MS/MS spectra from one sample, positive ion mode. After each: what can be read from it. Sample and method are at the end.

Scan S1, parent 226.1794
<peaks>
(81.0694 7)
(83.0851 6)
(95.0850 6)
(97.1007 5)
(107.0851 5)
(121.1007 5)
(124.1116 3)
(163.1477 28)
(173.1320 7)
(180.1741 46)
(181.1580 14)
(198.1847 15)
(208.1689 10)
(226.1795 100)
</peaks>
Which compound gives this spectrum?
Composition C13H24NO2+; not identified further. (p = 1.00). RT = 485 s.
Fragment ions: 81.0694: C6H9+; 83.0851: C6H11+; 95.0850: C7H11+; 97.1007: C7H13+; 107.0851: C8H11+; 121.1007: C9H13+; 124.1116: C8H14N+; 163.1477: C12H19+ (CH5NO2 lost); 173.1320: C13H17+ (2 H2O + NH3 lost); 180.1741: C12H22N+ (CH2O2 lost); 181.1580: C12H21O+ (CH3NO lost); 198.1847: C12H24NO+ (CO lost); 208.1689: C13H22NO+ (H2O lost); 226.1795: C13H24NO2+ precursor

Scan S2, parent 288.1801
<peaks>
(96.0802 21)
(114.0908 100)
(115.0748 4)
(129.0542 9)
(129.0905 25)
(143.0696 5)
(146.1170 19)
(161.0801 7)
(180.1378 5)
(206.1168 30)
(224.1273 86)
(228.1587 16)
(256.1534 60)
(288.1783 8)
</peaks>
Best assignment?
Likely formula C14H25NO5 ([M+H]+, ion C14H26NO5+). Class: Fatty Acyls. (p = 1.00). RT = 504 s.
Fragment ions: 96.0802: C6H10N+; 114.0908: C6H12NO+; 129.0542: C6H9O3+; 129.0905: C7H13O2+; 143.0696: C7H11O3+; 146.1170: C7H16NO2+; 161.0801: C7H13O4+; 180.1378: C11H18NO+; 206.1168: C12H16NO2+ (C2H10O3 lost); 224.1273: C12H18NO3+ (C2H8O2 lost); 228.1587: C12H22NO3+ (C2H4O2 lost); 256.1534: C13H22NO4+ (CH4O lost); 288.1783: C14H26NO5+ precursor
Possible structures for C14H25NO5 [M+H]+ (probability): COC(=O)CCCCCNC(=O)CCCCCC(=O)O (in silico) 10%; COC(=O)CCCCCNC(=O)CCCCC(=O)OC (in silico) 5%; other 85%

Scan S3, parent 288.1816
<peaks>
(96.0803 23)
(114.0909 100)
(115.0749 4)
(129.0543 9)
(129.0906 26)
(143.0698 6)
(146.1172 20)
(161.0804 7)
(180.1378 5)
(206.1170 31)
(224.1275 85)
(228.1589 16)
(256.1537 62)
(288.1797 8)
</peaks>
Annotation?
Likely formula C14H25NO5 ([M+H]+, ion C14H26NO5+). Class: Fatty Acyls. (p = 1.00). RT = 404 s.
Fragment ions: 96.0803: C6H10N+; 114.0909: C6H12NO+; 129.0543: C6H9O3+; 129.0906: C7H13O2+; 143.0698: C7H11O3+; 146.1172: C7H16NO2+; 161.0804: C7H13O4+; 180.1378: C11H18NO+; 206.1170: C12H16NO2+ (C2H10O3 lost); 224.1275: C12H18NO3+ (C2H8O2 lost); 228.1589: C12H22NO3+ (C2H4O2 lost); 256.1537: C13H22NO4+ (CH4O lost); 288.1797: C14H26NO5+ precursor
Possible structures for C14H25NO5 [M+H]+ (probability): COC(=O)CCCCCNC(=O)CCCCCC(=O)O (in silico) 10%; COC(=O)CCCCCNC(=O)CCCCC(=O)OC (in silico) 5%; other 85%

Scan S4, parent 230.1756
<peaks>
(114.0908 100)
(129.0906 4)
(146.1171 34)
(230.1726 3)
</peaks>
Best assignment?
Likely formula C12H23NO3 ([M+H]+, ion C12H24NO3+). Class: Fatty Acyls. (p = 0.95). RT = 421 s.
Fragment ions: 114.0908: C6H12NO+; 129.0906: C7H13O2+; 146.1171: C7H16NO2+ (C5H8O lost); 230.1726: C12H24NO3+ precursor
Possible structures for C12H23NO3 [M+H]+ (probability): methyl 6-(pentanoylamino)hexanoate, CCCCC(=O)NCCCCCC(=O)OC 26%; 6-(hexanoylamino)hexanoic acid, CCCCCC(=O)NCCCCCC(=O)O 10%; methyl 6-(3-methylbutanoylamino)hexanoate, COC(=O)CCCCCNC(=O)CC(C)C 9%; other 55%

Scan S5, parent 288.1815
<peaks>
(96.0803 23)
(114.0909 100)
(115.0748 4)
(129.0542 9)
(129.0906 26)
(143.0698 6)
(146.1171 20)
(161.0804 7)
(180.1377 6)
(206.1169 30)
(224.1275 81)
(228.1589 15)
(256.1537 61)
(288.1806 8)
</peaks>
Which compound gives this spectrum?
Likely formula C14H25NO5 ([M+H]+, ion C14H26NO5+). Class: Fatty Acyls. (p = 1.00). RT = 420 s.
Fragment ions: 96.0803: C6H10N+; 114.0909: C6H12NO+; 129.0542: C6H9O3+; 129.0906: C7H13O2+; 143.0698: C7H11O3+; 146.1171: C7H16NO2+; 161.0804: C7H13O4+; 180.1377: C11H18NO+; 206.1169: C12H16NO2+ (C2H10O3 lost); 224.1275: C12H18NO3+ (C2H8O2 lost); 228.1589: C12H22NO3+ (C2H4O2 lost); 256.1537: C13H22NO4+ (CH4O lost); 288.1806: C14H26NO5+ precursor
Possible structures for C14H25NO5 [M+H]+ (probability): COC(=O)CCCCCNC(=O)CCCCCC(=O)O (in silico) 10%; COC(=O)CCCCCNC(=O)CCCCC(=O)OC (in silico) 5%; other 85%

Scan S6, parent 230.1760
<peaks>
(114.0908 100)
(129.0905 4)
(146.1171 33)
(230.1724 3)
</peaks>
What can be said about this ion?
Likely formula C12H23NO3 ([M+H]+, ion C12H24NO3+). Class: Fatty Acyls. (p = 0.95). RT = 425 s.
Fragment ions: 114.0908: C6H12NO+; 129.0905: C7H13O2+; 146.1171: C7H16NO2+ (C5H8O lost); 230.1724: C12H24NO3+ precursor
Possible structures for C12H23NO3 [M+H]+ (probability): methyl 6-(pentanoylamino)hexanoate, CCCCC(=O)NCCCCCC(=O)OC 26%; 6-(hexanoylamino)hexanoic acid, CCCCCC(=O)NCCCCCC(=O)O 10%; methyl 6-(3-methylbutanoylamino)hexanoate, COC(=O)CCCCCNC(=O)CC(C)C 9%; other 55%

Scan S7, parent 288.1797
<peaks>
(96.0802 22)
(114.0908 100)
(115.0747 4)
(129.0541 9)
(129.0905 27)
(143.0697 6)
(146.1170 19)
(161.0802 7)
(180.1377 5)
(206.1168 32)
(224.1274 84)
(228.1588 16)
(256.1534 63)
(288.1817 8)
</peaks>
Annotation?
Likely formula C14H25NO5 ([M+H]+, ion C14H26NO5+). Class: Fatty Acyls. (p = 1.00). RT = 458 s.
Fragment ions: 96.0802: C6H10N+; 114.0908: C6H12NO+; 129.0541: C6H9O3+; 129.0905: C7H13O2+; 143.0697: C7H11O3+; 146.1170: C7H16NO2+; 161.0802: C7H13O4+; 180.1377: C11H18NO+; 206.1168: C12H16NO2+ (C2H10O3 lost); 224.1274: C12H18NO3+ (C2H8O2 lost); 228.1588: C12H22NO3+ (C2H4O2 lost); 256.1534: C13H22NO4+ (CH4O lost); 288.1817: C14H26NO5+ precursor
Possible structures for C14H25NO5 [M+H]+ (probability): COC(=O)CCCCCNC(=O)CCCCCC(=O)O (in silico) 10%; COC(=O)CCCCCNC(=O)CCCCC(=O)OC (in silico) 5%; other 85%

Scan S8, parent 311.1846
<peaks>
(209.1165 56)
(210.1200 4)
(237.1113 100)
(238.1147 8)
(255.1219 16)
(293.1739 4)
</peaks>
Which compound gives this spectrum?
Tentative composition C17H27O5+. (p = 0.83). RT = 489 s.
Fragment ions: 209.1165: C12H17O3+; 237.1113: C13H17O4+ (C4H10O lost); 255.1219: C13H19O5+ (C4H8 lost)

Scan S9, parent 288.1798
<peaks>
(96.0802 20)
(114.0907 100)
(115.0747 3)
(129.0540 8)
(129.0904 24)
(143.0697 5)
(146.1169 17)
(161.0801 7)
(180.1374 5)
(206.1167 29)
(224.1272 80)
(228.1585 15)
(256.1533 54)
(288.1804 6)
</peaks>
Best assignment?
Likely formula C14H25NO5 ([M+H]+, ion C14H26NO5+). Class: Fatty Acyls. (p = 1.00). RT = 427 s.
Fragment ions: 96.0802: C6H10N+; 114.0907: C6H12NO+; 129.0540: C6H9O3+; 129.0904: C7H13O2+; 143.0697: C7H11O3+; 146.1169: C7H16NO2+; 161.0801: C7H13O4+; 180.1374: C11H18NO+; 206.1167: C12H16NO2+ (C2H10O3 lost); 224.1272: C12H18NO3+ (C2H8O2 lost); 228.1585: C12H22NO3+ (C2H4O2 lost); 256.1533: C13H22NO4+ (CH4O lost); 288.1804: C14H26NO5+ precursor
Possible structures for C14H25NO5 [M+H]+ (probability): COC(=O)CCCCCNC(=O)CCCCCC(=O)O (in silico) 10%; COC(=O)CCCCCNC(=O)CCCCC(=O)OC (in silico) 5%; other 85%

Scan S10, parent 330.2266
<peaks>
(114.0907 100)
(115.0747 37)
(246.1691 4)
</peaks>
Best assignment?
Composition C17H32NO5+; not identified further. (p = 0.98). RT = 447 s.
Fragment ions: 114.0907: C6H12NO+; 115.0747: C6H11O2+; 246.1691: C12H24NO4+ (C5H8O lost)

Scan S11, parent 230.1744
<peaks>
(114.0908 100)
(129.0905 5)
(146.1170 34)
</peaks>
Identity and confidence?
Likely formula C12H23NO3 ([M+H]+, ion C12H24NO3+). Class: Fatty Acyls. (p = 0.95). RT = 468 s.
Fragment ions: 114.0908: C6H12NO+; 129.0905: C7H13O2+; 146.1170: C7H16NO2+ (C5H8O lost)
Possible structures for C12H23NO3 [M+H]+ (probability): methyl 6-(pentanoylamino)hexanoate, CCCCC(=O)NCCCCCC(=O)OC 26%; 6-(hexanoylamino)hexanoic acid, CCCCCC(=O)NCCCCCC(=O)O 10%; methyl 6-(3-methylbutanoylamino)hexanoate, COC(=O)CCCCCNC(=O)CC(C)C 9%; other 55%

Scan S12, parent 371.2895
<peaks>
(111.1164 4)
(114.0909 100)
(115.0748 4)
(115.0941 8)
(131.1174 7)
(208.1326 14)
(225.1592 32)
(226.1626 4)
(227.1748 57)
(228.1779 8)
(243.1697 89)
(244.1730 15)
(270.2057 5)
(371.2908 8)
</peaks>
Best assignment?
Composition C20H39N2O4+; not identified further. (p = 0.99). RT = 436 s.
Fragment ions: 114.0909: C6H12NO+; 115.0748: C6H11O2+; 131.1174: C6H15N2O+; 225.1592: C12H21N2O2+; 227.1748: C12H23N2O2+; 243.1697: C12H23N2O3+; 270.2057: C15H28NO3+; 371.2908: C20H39N2O4+ precursor

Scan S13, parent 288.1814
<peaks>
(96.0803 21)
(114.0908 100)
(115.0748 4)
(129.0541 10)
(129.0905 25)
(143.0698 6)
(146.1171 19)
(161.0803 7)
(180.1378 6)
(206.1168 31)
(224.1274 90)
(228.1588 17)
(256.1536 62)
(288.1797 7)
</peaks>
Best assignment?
Likely formula C14H25NO5 ([M+H]+, ion C14H26NO5+). Class: Fatty Acyls. (p = 1.00). RT = 480 s.
Fragment ions: 96.0803: C6H10N+; 114.0908: C6H12NO+; 129.0541: C6H9O3+; 129.0905: C7H13O2+; 143.0698: C7H11O3+; 146.1171: C7H16NO2+; 161.0803: C7H13O4+; 180.1378: C11H18NO+; 206.1168: C12H16NO2+ (C2H10O3 lost); 224.1274: C12H18NO3+ (C2H8O2 lost); 228.1588: C12H22NO3+ (C2H4O2 lost); 256.1536: C13H22NO4+ (CH4O lost); 288.1797: C14H26NO5+ precursor
Possible structures for C14H25NO5 [M+H]+ (probability): COC(=O)CCCCCNC(=O)CCCCCC(=O)O (in silico) 10%; COC(=O)CCCCCNC(=O)CCCCC(=O)OC (in silico) 5%; other 85%

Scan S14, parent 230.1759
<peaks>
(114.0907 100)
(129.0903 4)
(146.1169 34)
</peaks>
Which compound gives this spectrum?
Likely formula C12H23NO3 ([M+H]+, ion C12H24NO3+). Class: Fatty Acyls. (p = 0.95). RT = 454 s.
Fragment ions: 114.0907: C6H12NO+; 129.0903: C7H13O2+; 146.1169: C7H16NO2+ (C5H8O lost)
Possible structures for C12H23NO3 [M+H]+ (probability): methyl 6-(pentanoylamino)hexanoate, CCCCC(=O)NCCCCCC(=O)OC 26%; 6-(hexanoylamino)hexanoic acid, CCCCCC(=O)NCCCCCC(=O)O 10%; methyl 6-(3-methylbutanoylamino)hexanoate, COC(=O)CCCCCNC(=O)CC(C)C 9%; other 55%

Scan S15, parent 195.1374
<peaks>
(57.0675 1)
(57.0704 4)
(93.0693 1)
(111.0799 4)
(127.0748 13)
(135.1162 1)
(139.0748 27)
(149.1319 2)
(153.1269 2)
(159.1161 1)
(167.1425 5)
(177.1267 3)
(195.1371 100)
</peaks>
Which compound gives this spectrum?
Composition C12H19O2+; not identified further. (p = 1.00). RT = 463 s.
Fragment ions: 57.0704: C4H9+; 111.0799: C7H11O+ (C5H8O lost); 127.0748: C7H11O2+ (C5H8 lost); 139.0748: C8H11O2+ (C4H8 lost); 149.1319: C11H17+ (CH2O2 lost); 153.1269: C10H17O+ (C2H2O lost); 159.1161: C12H15+ (2 H2O lost); 167.1425: C11H19O+ (CO lost); 177.1267: C12H17O+ (H2O lost); 195.1371: C12H19O2+ precursor

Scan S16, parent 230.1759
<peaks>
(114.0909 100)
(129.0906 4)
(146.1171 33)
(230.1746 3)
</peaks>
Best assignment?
Likely formula C12H23NO3 ([M+H]+, ion C12H24NO3+). Class: Fatty Acyls. (p = 0.95). RT = 444 s.
Fragment ions: 114.0909: C6H12NO+; 146.1171: C7H16NO2+ (C5H8O lost); 230.1746: C12H24NO3+ precursor
Possible structures for C12H23NO3 [M+H]+ (probability): methyl 6-(pentanoylamino)hexanoate, CCCCC(=O)NCCCCCC(=O)OC 26%; 6-(hexanoylamino)hexanoic acid, CCCCCC(=O)NCCCCCC(=O)O 10%; methyl 6-(3-methylbutanoylamino)hexanoate, COC(=O)CCCCCNC(=O)CC(C)C 9%; other 55%

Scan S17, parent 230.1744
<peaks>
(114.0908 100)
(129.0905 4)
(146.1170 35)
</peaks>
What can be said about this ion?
Likely formula C12H23NO3 ([M+H]+, ion C12H24NO3+). Class: Fatty Acyls. (p = 0.95). RT = 470 s.
Fragment ions: 114.0908: C6H12NO+; 129.0905: C7H13O2+; 146.1170: C7H16NO2+ (C5H8O lost)
Possible structures for C12H23NO3 [M+H]+ (probability): methyl 6-(pentanoylamino)hexanoate, CCCCC(=O)NCCCCCC(=O)OC 26%; 6-(hexanoylamino)hexanoic acid, CCCCCC(=O)NCCCCCC(=O)O 10%; methyl 6-(3-methylbutanoylamino)hexanoate, COC(=O)CCCCCNC(=O)CC(C)C 9%; other 55%

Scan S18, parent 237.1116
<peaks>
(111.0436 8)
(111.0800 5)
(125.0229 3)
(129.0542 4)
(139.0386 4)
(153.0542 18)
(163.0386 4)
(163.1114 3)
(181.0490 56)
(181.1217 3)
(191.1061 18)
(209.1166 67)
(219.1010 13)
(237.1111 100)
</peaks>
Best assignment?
Composition C13H17O4+; not identified further. (p = 0.99). RT = 490 s.
Fragment ions: 111.0436: C6H7O2+; 111.0800: C7H11O+; 125.0229: C6H5O3+; 129.0542: C6H9O3+; 139.0386: C7H7O3+ (C6H10O lost); 153.0542: C8H9O3+ (C5H8O lost); 163.0386: C9H7O3+ (C4H10O lost); 181.0490: C9H9O4+ (C4H8 lost); 191.1061: C12H15O2+ (CH2O2 lost); 209.1166: C12H17O3+ (CO lost); 219.1010: C13H15O3+ (H2O lost); 237.1111: C13H17O4+ precursor

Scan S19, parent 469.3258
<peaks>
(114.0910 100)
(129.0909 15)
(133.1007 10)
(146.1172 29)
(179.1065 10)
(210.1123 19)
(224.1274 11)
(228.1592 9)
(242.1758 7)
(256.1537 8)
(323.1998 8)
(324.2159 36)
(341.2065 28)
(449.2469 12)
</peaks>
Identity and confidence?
Formula only (level 4): C25H44N2O6, [M+H]+. RT = 463 s.
Fragment ions: 114.0910: C6H12NO+; 129.0909: C7H13O2+; 133.1007: C10H13+; 146.1172: C7H16NO2+; 179.1065: C11H15O2+; 210.1123: C11H16NO3+; 224.1274: C12H18NO3+; 228.1592: C12H22NO3+; 256.1537: C13H22NO4+; 323.1998: C22H27O2+; 324.2159: C18H30NO4+; 341.2065: C17H29N2O5+

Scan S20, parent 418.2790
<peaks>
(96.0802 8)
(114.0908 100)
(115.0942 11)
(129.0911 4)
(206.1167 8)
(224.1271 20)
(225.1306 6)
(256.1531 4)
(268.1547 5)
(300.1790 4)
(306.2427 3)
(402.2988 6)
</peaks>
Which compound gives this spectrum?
Likely formula C21H39NO7 ([M+H]+, ion C21H40NO7+). (p = 0.93). RT = 466 s.
Fragment ions: 96.0802: C6H10N+; 114.0908: C6H12NO+; 206.1167: C12H16NO2+; 224.1271: C12H18NO3+; 256.1531: C13H22NO4+

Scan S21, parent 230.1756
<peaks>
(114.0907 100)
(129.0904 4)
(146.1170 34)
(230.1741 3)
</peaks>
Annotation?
Likely formula C12H23NO3 ([M+H]+, ion C12H24NO3+). Class: Fatty Acyls. (p = 0.95). RT = 439 s.
Fragment ions: 114.0907: C6H12NO+; 129.0904: C7H13O2+; 146.1170: C7H16NO2+ (C5H8O lost); 230.1741: C12H24NO3+ precursor
Possible structures for C12H23NO3 [M+H]+ (probability): methyl 6-(pentanoylamino)hexanoate, CCCCC(=O)NCCCCCC(=O)OC 26%; 6-(hexanoylamino)hexanoic acid, CCCCCC(=O)NCCCCCC(=O)O 10%; methyl 6-(3-methylbutanoylamino)hexanoate, COC(=O)CCCCCNC(=O)CC(C)C 9%; other 55%

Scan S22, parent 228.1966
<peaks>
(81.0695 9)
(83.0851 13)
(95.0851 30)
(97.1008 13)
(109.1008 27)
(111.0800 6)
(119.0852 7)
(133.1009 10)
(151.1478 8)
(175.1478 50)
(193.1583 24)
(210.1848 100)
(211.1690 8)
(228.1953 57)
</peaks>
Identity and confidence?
Likely formula C13H25NO2 ([M+H]+, ion C13H26NO2+). Class: Fatty Acyls. (p = 0.96). RT = 498 s.
Fragment ions: 81.0695: C6H9+; 83.0851: C6H11+; 95.0851: C7H11+; 97.1008: C7H13+; 109.1008: C8H13+; 111.0800: C7H11O+; 119.0852: C9H11+; 133.1009: C10H13+ (C3H13NO2 lost); 151.1478: C11H19+ (C2H7NO2 lost); 175.1478: C13H19+ (2 H2O + NH3 lost); 193.1583: C13H21O+ (H2O + NH3 lost); 210.1848: C13H24NO+ (H2O lost); 211.1690: C13H23O2+ (NH3 lost); 228.1953: C13H26NO2+ precursor
Possible structures for C13H25NO2 [M+H]+ (probability): 13-aminotridec-8-enoic acid, NCCCCC=CCCCCCCC(=O)O 32%; other 68%

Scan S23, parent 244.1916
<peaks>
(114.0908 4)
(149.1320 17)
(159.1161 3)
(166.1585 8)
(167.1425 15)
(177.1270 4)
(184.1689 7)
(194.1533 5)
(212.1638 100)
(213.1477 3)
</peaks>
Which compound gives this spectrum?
Likely formula C13H25NO3 ([M+H]+, ion C13H26NO3+). Class: Fatty Acyls. (p = 0.98). RT = 443 s.
Fragment ions: 114.0908: C6H12NO+; 149.1320: C11H17+ (C2H9NO3 lost); 166.1585: C11H20N+ (C2H6O3 lost); 167.1425: C11H19O+ (C2H7NO2 lost); 177.1270: C12H17O+ (CH9NO2 lost); 184.1689: C11H22NO+ (C2H4O2 lost); 194.1533: C12H20NO+ (CH6O2 lost); 212.1638: C12H22NO2+ (CH4O lost)

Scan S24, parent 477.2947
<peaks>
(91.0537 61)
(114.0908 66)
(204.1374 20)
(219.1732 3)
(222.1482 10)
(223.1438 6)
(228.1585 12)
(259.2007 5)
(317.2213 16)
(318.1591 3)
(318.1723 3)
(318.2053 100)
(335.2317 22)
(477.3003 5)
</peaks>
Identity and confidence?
Likely formula C26H40N2O6 ([M+H]+, ion C26H41N2O6+). (p = 0.97). RT = 461 s.
Fragment ions: 91.0537: C7H7+; 114.0908: C6H12NO+; 204.1374: C13H18NO+; 222.1482: C13H20NO2+; 223.1438: C12H19N2O2+; 228.1585: C12H22NO3+; 259.2007: C13H27N2O3+; 317.2213: C19H29N2O2+; 318.2053: C19H28NO3+; 335.2317: C19H31N2O3+

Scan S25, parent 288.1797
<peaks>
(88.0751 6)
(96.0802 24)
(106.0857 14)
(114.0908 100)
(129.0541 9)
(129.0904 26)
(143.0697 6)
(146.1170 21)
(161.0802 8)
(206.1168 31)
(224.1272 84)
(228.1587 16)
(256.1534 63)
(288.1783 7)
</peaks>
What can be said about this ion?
Likely formula C14H25NO5 ([M+H]+, ion C14H26NO5+). Class: Fatty Acyls. (p = 0.99). RT = 465 s.
Fragment ions: 88.0751: C4H10NO+; 96.0802: C6H10N+; 106.0857: C4H12NO2+; 114.0908: C6H12NO+; 129.0541: C6H9O3+; 129.0904: C7H13O2+; 143.0697: C7H11O3+; 146.1170: C7H16NO2+; 161.0802: C7H13O4+; 206.1168: C12H16NO2+ (C2H10O3 lost); 224.1272: C12H18NO3+ (C2H8O2 lost); 228.1587: C12H22NO3+ (C2H4O2 lost); 256.1534: C13H22NO4+ (CH4O lost); 288.1783: C14H26NO5+ precursor
Possible structures for C14H25NO5 [M+H]+ (probability): COC(=O)CCCCCNC(=O)CCCCCC(=O)O (in silico) 10%; COC(=O)CCCCCNC(=O)CCCCC(=O)OC (in silico) 5%; other 85%

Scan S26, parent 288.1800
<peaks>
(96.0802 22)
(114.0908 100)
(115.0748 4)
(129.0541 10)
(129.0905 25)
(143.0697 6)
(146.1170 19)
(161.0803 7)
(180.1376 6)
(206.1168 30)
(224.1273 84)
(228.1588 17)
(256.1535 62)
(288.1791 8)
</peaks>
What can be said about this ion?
Likely formula C14H25NO5 ([M+H]+, ion C14H26NO5+). Class: Fatty Acyls. (p = 1.00). RT = 445 s.
Fragment ions: 96.0802: C6H10N+; 114.0908: C6H12NO+; 129.0541: C6H9O3+; 129.0905: C7H13O2+; 143.0697: C7H11O3+; 146.1170: C7H16NO2+; 161.0803: C7H13O4+; 180.1376: C11H18NO+; 206.1168: C12H16NO2+ (C2H10O3 lost); 224.1273: C12H18NO3+ (C2H8O2 lost); 228.1588: C12H22NO3+ (C2H4O2 lost); 256.1535: C13H22NO4+ (CH4O lost); 288.1791: C14H26NO5+ precursor
Possible structures for C14H25NO5 [M+H]+ (probability): COC(=O)CCCCCNC(=O)CCCCCC(=O)O (in silico) 10%; COC(=O)CCCCCNC(=O)CCCCC(=O)OC (in silico) 5%; other 85%

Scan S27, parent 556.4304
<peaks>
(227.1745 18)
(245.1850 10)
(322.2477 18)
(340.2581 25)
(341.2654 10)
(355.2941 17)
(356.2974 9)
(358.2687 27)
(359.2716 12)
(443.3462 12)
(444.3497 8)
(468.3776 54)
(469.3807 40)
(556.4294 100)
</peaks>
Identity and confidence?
Likely formula C30H57N3O6 ([M+H]+, ion C30H58N3O6+). (p = 0.98). RT = 438 s.
Fragment ions: 227.1745: C12H23N2O2+; 245.1850: C12H25N2O3+; 322.2477: C18H32N3O2+; 340.2581: C18H34N3O3+; 355.2941: C20H39N2O3+; 358.2687: C18H36N3O4+; 443.3462: C24H47N2O5+; 468.3776: C26H50N3O4+ (C4H8O2 lost); 556.4294: C30H58N3O6+ precursor

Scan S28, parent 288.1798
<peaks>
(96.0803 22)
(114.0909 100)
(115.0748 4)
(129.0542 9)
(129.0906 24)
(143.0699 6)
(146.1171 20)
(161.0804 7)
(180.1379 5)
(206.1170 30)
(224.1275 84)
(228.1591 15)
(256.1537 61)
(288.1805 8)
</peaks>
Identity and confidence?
Likely formula C14H25NO5 ([M+H]+, ion C14H26NO5+). Class: Fatty Acyls. (p = 1.00). RT = 428 s.
Fragment ions: 96.0803: C6H10N+; 114.0909: C6H12NO+; 115.0748: C6H11O2+; 129.0542: C6H9O3+; 129.0906: C7H13O2+; 143.0699: C7H11O3+; 146.1171: C7H16NO2+; 161.0804: C7H13O4+; 180.1379: C11H18NO+; 206.1170: C12H16NO2+ (C2H10O3 lost); 224.1275: C12H18NO3+ (C2H8O2 lost); 228.1591: C12H22NO3+ (C2H4O2 lost); 256.1537: C13H22NO4+ (CH4O lost); 288.1805: C14H26NO5+ precursor
Possible structures for C14H25NO5 [M+H]+ (probability): COC(=O)CCCCCNC(=O)CCCCCC(=O)O (in silico) 10%; COC(=O)CCCCCNC(=O)CCCCC(=O)OC (in silico) 5%; other 85%

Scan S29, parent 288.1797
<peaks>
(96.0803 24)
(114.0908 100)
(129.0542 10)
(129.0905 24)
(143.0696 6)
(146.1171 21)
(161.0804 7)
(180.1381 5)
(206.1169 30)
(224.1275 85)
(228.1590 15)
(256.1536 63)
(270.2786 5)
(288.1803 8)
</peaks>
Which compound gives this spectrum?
Likely formula C14H25NO5 ([M+H]+, ion C14H26NO5+). Class: Fatty Acyls. (p = 1.00). RT = 477 s.
Fragment ions: 96.0803: C6H10N+; 114.0908: C6H12NO+; 129.0542: C6H9O3+; 129.0905: C7H13O2+; 143.0696: C7H11O3+; 146.1171: C7H16NO2+; 161.0804: C7H13O4+; 180.1381: C11H18NO+; 206.1169: C12H16NO2+ (C2H10O3 lost); 224.1275: C12H18NO3+ (C2H8O2 lost); 228.1590: C12H22NO3+ (C2H4O2 lost); 256.1536: C13H22NO4+ (CH4O lost); 288.1803: C14H26NO5+ precursor
Possible structures for C14H25NO5 [M+H]+ (probability): COC(=O)CCCCCNC(=O)CCCCCC(=O)O (in silico) 10%; COC(=O)CCCCCNC(=O)CCCCC(=O)OC (in silico) 5%; other 85%

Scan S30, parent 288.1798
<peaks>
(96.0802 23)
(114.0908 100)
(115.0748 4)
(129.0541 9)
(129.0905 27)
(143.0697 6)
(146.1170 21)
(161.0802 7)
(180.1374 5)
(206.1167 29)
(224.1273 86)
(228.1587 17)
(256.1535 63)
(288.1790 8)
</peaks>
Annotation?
Composition C14H26NO5+; not identified further. Class: Fatty Acyls. (p = 1.00). RT = 463 s.
Fragment ions: 96.0802: C6H10N+; 114.0908: C6H12NO+; 115.0748: C6H11O2+; 129.0541: C6H9O3+; 129.0905: C7H13O2+; 143.0697: C7H11O3+; 146.1170: C7H16NO2+; 161.0802: C7H13O4+; 180.1374: C11H18NO+; 206.1167: C12H16NO2+ (C2H10O3 lost); 224.1273: C12H18NO3+ (C2H8O2 lost); 228.1587: C12H22NO3+ (C2H4O2 lost); 256.1535: C13H22NO4+ (CH4O lost); 288.1790: C14H26NO5+ precursor

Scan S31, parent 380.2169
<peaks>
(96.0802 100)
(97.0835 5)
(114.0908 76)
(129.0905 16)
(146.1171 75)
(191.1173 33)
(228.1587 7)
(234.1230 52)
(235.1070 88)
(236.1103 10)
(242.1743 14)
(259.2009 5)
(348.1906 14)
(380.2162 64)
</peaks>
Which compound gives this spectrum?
Likely formula C19H29N3O5 ([M+H]+, ion C19H30N3O5+). (p = 0.99). RT = 418 s.
Fragment ions: 96.0802: C6H10N+; 114.0908: C6H12NO+; 129.0905: C7H13O2+; 146.1171: C7H16NO2+; 191.1173: C11H15N2O+; 228.1587: C12H22NO3+; 234.1230: C12H16N3O2+; 235.1070: C12H15N2O3+; 242.1743: C13H24NO3+; 259.2009: C13H27N2O3+; 348.1906: C18H26N3O4+ (CH4O lost); 380.2162: C19H30N3O5+ precursor

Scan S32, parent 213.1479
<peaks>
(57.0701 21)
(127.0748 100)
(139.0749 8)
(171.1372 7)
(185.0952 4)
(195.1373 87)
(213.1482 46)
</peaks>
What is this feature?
Composition C12H21O3+; not identified further. (p = 1.00). RT = 462 s.
Fragment ions: 57.0701: C4H9+; 127.0748: C7H11O2+ (C5H10O lost); 139.0749: C8H11O2+ (C4H10O lost); 171.1372: C10H19O2+ (C2H2O lost); 195.1373: C12H19O2+ (H2O lost); 213.1482: C12H21O3+ precursor

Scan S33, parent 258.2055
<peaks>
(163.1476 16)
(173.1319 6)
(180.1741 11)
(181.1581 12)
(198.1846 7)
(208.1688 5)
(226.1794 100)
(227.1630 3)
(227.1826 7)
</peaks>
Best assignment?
Likely formula C14H27NO3 ([M+H]+, ion C14H28NO3+). Class: Fatty Acyls. (p = 0.97). RT = 483 s.
Fragment ions: 163.1476: C12H19+ (C2H9NO3 lost); 173.1319: C13H17+ (CH11NO3 lost); 180.1741: C12H22N+ (C2H6O3 lost); 181.1581: C12H21O+ (C2H7NO2 lost); 198.1846: C12H24NO+ (C2H4O2 lost); 208.1688: C13H22NO+ (CH6O2 lost); 226.1794: C13H24NO2+ (CH4O lost)
Possible structures for C14H27NO3 [M+H]+ (probability): COC(=O)CCCCCCCCCCCC(N)=O (in silico) 9%; 14-amino-14-oxotetradecanoic acid, NC(=O)CCCCCCCCCCCCC(=O)O (in silico) 3%; other 88%

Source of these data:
Source given for the study: environmental samples
Instrument: Q Exactive
Material: deep seawater dissolved organic matter
Setting: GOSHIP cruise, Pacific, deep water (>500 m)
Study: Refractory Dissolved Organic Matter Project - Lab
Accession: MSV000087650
